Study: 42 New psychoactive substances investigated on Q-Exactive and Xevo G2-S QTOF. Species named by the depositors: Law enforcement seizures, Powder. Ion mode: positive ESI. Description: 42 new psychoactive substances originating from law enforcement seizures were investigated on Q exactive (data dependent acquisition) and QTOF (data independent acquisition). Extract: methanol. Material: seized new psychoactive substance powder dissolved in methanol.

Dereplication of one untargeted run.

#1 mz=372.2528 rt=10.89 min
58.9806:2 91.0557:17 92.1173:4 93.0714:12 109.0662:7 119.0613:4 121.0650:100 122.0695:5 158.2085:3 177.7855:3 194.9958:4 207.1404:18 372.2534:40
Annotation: Ion formula C23H34NO3+; adduct and structure open. Confidence 0.96.
Assigned peaks: m/z 121.0650 C8H9O+; m/z 372.2534 C23H34NO3+ (precursor)

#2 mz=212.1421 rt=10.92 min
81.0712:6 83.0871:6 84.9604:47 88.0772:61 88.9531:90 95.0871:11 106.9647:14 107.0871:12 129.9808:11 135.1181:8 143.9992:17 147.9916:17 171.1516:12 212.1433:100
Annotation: Unknown.

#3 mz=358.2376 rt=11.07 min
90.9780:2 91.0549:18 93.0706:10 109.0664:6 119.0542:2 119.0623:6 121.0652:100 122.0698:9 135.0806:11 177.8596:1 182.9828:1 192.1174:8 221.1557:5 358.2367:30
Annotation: Ion formula C22H32NO3+; adduct and structure open. Confidence 0.92.
Assigned peaks: m/z 91.0549 C7H7+; m/z 93.0706 C7H9+; m/z 121.0652 C8H9O+; m/z 135.0806 C9H11O+; m/z 358.2367 C22H32NO3+ (precursor)

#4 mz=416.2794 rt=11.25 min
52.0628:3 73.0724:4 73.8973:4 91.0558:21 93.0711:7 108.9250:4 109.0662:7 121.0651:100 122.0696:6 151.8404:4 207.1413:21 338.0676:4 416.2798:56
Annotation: Ion formula C25H38NO4+; adduct and structure open. Confidence 0.97.
Assigned peaks: m/z 121.0651 C8H9O+; m/z 416.2798 C25H38NO4+ (precursor)

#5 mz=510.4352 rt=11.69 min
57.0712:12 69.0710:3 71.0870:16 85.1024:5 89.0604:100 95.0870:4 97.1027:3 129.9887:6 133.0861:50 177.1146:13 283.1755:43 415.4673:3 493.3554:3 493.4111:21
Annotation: Ion C27H60NO7+, likely [M+NH4]+ of C27H56O7; structure open. Class: Organooxygen compounds. Confidence 0.95.
Ranked candidates for C27H56O7 [M+NH4]+: CCCCCCCCCCCCCCCOCCOCCOCCOCCOCCOCCO (0.50); none of these (0.50)
Assigned peaks: m/z 85.1024 C6H13+; m/z 283.1755 C12H27O7+; m/z 493.4111 C27H57O7+ loss of NH3

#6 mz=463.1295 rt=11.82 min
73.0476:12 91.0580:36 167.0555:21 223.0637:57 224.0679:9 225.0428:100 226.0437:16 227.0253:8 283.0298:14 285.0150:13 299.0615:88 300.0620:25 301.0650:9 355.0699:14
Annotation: Ion formula C23H22F3N2O3S+; adduct and structure open. Confidence 0.99.
Assigned peaks: m/z 91.0580 C4H11S+; m/z 283.0298 C15H9NO3S+•; m/z 299.0615 C16H13NO3S+•; m/z 355.0699 C19H10F3N2O2+

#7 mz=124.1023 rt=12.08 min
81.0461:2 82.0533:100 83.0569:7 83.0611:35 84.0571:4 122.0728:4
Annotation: Not annotated.

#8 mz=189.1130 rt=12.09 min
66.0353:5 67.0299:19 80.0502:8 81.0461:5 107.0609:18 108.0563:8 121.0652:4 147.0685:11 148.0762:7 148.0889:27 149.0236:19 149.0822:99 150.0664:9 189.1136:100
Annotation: Ion formula C10H13N4+; adduct and structure open. Another ion of the same compound would help confirm this. Confidence 0.98.
Assigned peaks: m/z 67.0299 C3H3N2+; m/z 80.0502 C5H6N+; m/z 107.0609 C6H7N2+ loss of C4H6N2; m/z 108.0563 C5H6N3+ loss of C5H7N; m/z 149.0822 C7H9N4+ loss of C3H4; m/z 189.1136 C10H13N4+ (precursor)

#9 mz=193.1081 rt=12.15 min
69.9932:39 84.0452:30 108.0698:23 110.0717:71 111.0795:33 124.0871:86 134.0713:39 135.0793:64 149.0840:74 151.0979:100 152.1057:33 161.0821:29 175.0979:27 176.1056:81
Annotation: Tentative composition C9H13N4O+. Confidence 0.75.
Assigned peaks: m/z 84.0452 C4H6NO+; m/z 110.0717 C5H8N3+ loss of C4H5NO; m/z 124.0871 C6H10N3+ loss of C3H3NO; m/z 134.0713 C7H8N3+ loss of C2H5NO; m/z 135.0793 C7H9N3+•; m/z 151.0979 C7H11N4+ loss of C2H2O; m/z 152.1057 C7H12N4+•; m/z 161.0821 C8H9N4+ loss of CH4O; m/z 175.0979 C9H11N4+ loss of H2O; m/z 176.1056 C9H12N4+•

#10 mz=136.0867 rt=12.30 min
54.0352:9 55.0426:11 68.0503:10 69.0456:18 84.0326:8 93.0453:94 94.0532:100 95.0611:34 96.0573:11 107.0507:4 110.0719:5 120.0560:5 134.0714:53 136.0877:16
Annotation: Tentative composition C7H10N3+. Another ion of the same compound would help confirm this. Confidence 0.70.
Assigned peaks: m/z 68.0503 C4H6N+ loss of C3H4N2; m/z 69.0456 C3H5N2+ loss of C4H5N; m/z 93.0453 C5H5N2+ loss of C2H5N; m/z 94.0532 C5H6N2+•; m/z 95.0611 C5H7N2+ loss of C2H3N; m/z 110.0719 C5H8N3+ loss of C2H2; m/z 120.0560 C6H6N3+ loss of CH4; m/z 136.0877 C7H10N3+ (precursor)

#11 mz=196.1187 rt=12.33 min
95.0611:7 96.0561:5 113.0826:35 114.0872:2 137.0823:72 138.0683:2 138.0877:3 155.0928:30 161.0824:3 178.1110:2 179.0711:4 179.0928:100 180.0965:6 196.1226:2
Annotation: Ion formula C8H14N5O+; adduct and structure open. Confidence 0.98.
Assigned peaks: m/z 95.0611 C5H7N2+; m/z 96.0561 C4H6N3+; m/z 113.0826 C4H9N4+ loss of C4H5NO; m/z 137.0823 C6H9N4+ loss of C2H5NO; m/z 155.0928 C6H11N4O+ loss of C2H3N; m/z 179.0928 C8H11N4O+ loss of NH3

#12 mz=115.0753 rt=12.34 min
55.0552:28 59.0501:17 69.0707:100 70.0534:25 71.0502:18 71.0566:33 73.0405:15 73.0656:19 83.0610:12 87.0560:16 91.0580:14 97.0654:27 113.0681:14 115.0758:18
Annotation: Ion C6H11O2+, likely [M+H]+ of C6H10O2; structure open. Confidence 0.99.
Assigned peaks: m/z 55.0552 C4H7+ loss of C2H4O2; m/z 59.0501 C3H7O+ loss of C3H4O; m/z 69.0707 C5H9+ loss of CH2O2; m/z 71.0502 C4H7O+ loss of C2H4O; m/z 73.0656 C4H9O+ loss of C2H2O; m/z 97.0654 C6H9O+ loss of H2O; m/z 115.0758 C6H11O2+ (precursor)

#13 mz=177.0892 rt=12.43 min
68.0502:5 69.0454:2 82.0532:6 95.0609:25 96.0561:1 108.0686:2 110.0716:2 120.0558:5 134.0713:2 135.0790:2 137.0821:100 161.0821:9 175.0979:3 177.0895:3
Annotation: Unassigned.

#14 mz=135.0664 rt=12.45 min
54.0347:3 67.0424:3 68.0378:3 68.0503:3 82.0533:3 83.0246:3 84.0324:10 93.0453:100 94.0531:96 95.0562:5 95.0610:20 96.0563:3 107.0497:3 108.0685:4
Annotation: Ion C6H7N4+, likely [M+H]+ of C6H6N4; structure open. Confidence 0.86.
Assigned peaks: m/z 93.0453 C5H5N2+ loss of CH2N2; m/z 94.0531 C5H6N2+•; m/z 95.0610 C5H7N2+ loss of CN2

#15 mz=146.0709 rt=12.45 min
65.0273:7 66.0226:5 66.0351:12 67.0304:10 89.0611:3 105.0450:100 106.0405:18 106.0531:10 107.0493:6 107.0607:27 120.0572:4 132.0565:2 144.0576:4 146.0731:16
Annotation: Ion formula C8H8N3+; adduct and structure open. Confidence 0.95.
Assigned peaks: m/z 105.0450 C6H5N2+ loss of C2H3N; m/z 106.0405 C5H4N3+ loss of C3H4; m/z 106.0531 C6H6N2+•; m/z 107.0607 C6H7N2+ loss of C2HN; m/z 146.0731 C8H8N3+ (precursor)
